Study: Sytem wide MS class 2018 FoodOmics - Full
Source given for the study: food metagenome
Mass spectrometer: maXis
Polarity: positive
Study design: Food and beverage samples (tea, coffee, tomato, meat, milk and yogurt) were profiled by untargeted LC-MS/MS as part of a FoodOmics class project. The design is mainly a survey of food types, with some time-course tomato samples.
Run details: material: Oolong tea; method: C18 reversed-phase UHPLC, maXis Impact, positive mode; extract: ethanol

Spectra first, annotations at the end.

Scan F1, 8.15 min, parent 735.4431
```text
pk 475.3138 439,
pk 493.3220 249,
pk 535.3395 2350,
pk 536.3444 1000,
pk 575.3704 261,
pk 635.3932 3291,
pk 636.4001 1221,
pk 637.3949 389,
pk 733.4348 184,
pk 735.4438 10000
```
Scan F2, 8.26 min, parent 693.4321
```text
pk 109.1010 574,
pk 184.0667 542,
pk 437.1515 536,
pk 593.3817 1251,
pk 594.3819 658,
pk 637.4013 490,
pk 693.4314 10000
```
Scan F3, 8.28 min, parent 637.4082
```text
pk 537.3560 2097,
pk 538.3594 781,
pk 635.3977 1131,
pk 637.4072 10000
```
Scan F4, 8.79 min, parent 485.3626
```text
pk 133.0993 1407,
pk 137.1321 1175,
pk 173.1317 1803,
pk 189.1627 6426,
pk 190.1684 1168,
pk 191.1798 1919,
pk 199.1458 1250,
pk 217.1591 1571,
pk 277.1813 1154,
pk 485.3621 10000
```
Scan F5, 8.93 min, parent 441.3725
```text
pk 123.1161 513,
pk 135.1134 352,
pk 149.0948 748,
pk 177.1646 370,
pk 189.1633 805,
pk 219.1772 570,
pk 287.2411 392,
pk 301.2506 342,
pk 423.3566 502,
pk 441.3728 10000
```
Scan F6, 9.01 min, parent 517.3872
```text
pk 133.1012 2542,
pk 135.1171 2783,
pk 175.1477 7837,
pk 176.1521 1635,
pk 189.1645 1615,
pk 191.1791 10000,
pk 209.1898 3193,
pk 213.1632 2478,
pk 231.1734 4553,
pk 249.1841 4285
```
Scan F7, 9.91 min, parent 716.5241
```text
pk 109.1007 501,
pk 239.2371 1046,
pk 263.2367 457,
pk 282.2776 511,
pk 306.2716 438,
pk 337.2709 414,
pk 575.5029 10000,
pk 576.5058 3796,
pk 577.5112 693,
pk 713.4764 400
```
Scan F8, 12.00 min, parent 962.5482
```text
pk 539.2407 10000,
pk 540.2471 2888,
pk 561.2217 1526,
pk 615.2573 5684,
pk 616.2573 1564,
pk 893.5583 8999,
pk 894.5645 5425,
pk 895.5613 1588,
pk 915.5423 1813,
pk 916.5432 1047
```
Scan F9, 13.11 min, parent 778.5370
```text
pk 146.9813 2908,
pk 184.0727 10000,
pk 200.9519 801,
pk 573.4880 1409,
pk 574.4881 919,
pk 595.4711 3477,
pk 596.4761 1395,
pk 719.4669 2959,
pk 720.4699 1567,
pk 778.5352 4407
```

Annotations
F1 (735.4431): C42H64NaO9+; most likely C42H64O9 as [M+Na]+. No structure assigned.
Possible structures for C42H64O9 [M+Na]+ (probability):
- C=CCCC(=O)OCC1(C)C(O)CCC2(C)C1CCC1(C)C2CC=C2C3CC(C)(C)C(OC(C)=O)C(O)C3(COC(=O)CCC=C)C(O)CC21C (21%)
- CC=C(C)C(=O)OC1C(OC(=O)C(C)=CC)C2(CO)C(CC1(C)C)C1=CCC3C4(C)CCC(O)C(C)(C)C4CCC3(C)C1(C)C(O)C2OC(C)=O (10%)
- something else (69%)
F2 (693.4321): Unassigned.
F3 (637.4082): C37H58NaO7+; most likely C37H58O7 as [M+Na]+. No structure assigned.
Possible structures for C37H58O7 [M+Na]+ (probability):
- CC=C(C)C(=O)OC1CC(C)(C)CC2C3=CCC4C5(C)CCC(O)C(C)(C)C5CCC4(C)C3(C)C(O)C(O)C12COC(C)=O (11%)
- CC=C(C)C(=O)OC1C(O)C2(COC(C)=O)C(O)CC3(C)C(=CCC4C5(C)CCC(O)C(C)(C)C5CCC43C)C2CC1(C)C (6%)
- CC=C(C)C(=O)OC1CC(C)(C)CC2C3=CCC4C5(C)CCC(O)C(C)(C)C5CCC4(C)C3(C)C(O)C(OC(C)=O)C12CO (5%)
- CC=C(C)C(=O)OC1CC(C)(C)CC2C3=CCC4C5(C)CCC(O)C(C)(C)C5CCC4(C)C3(C)C(OC(C)=O)C(O)C12CO (5%)
- something else (73%)
F4 (485.3626): Composition C31H49O4+; not identified further. Class: Prenol lipids.
Peak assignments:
- 137.1321 = C10H17+
- 173.1317 = C13H17+
- 189.1627 = C14H21+
- 191.1798 = C14H23+
- 217.1591 = C15H21O+
- 485.3621 = precursor
F5 (441.3725): Composition C30H49O2+; not identified further.
Possible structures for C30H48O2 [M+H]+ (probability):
- 11-oxo-alpha-amyrin, CC1CCC2(C)CCC3(C)C(=CC(=O)C4C5(C)CCC(O)C(C)(C)C5CCC43C)C2C1C (13%)
- 3beta-3-Hydroxy-18-lupen-21-one, CC(C)C1=C2C3CCC4C5(C)CCC(O)C(C)(C)C5CCC4(C)C3(C)CCC2(C)CC1=O (6%)
- something else (81%)
Peak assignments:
- 123.1161 = C9H15+
- 149.0948 = C10H13O+
- 189.1633 = C14H21+
- 301.2506 = C21H33O+ (C9H16O lost)
- 441.3728 = precursor
F6 (517.3872): Composition C32H53O5+; not identified further.
Peak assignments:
- 133.1012 = C10H13+
- 135.1171 = C10H15+
- 175.1477 = C13H19+
- 191.1791 = C14H23+
- 209.1898 = C14H25O+
- 213.1632 = C16H21+
- 231.1734 = C16H23O+
- 249.1841 = C16H25O2+
F7 (716.5241): Lipid: PE 34:2 (C39H74NO8P, [M+H]+). Sum composition; the individual chains are not resolved.
Peak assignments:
- 109.1007 = C8H13+
- 239.2371 = C16H31O+
- 263.2367 = C18H31O+
- 282.2776 = C18H36NO+
- 337.2709 = C21H37O3+
- 575.5029 = C37H67O4+ (C2H8NO4P lost)
F8 (962.5482): Unknown.
F9 (778.5370): Lipid PC 36:6 (C44H76NO8P, [M+H]+); chains and positions are not fixed.
Peak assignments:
- 184.0727 = C5H15NO4P+
- 573.4880 = C37H65O4+
- 720.4699 = C41H69O8P+•
- 778.5352 = precursor
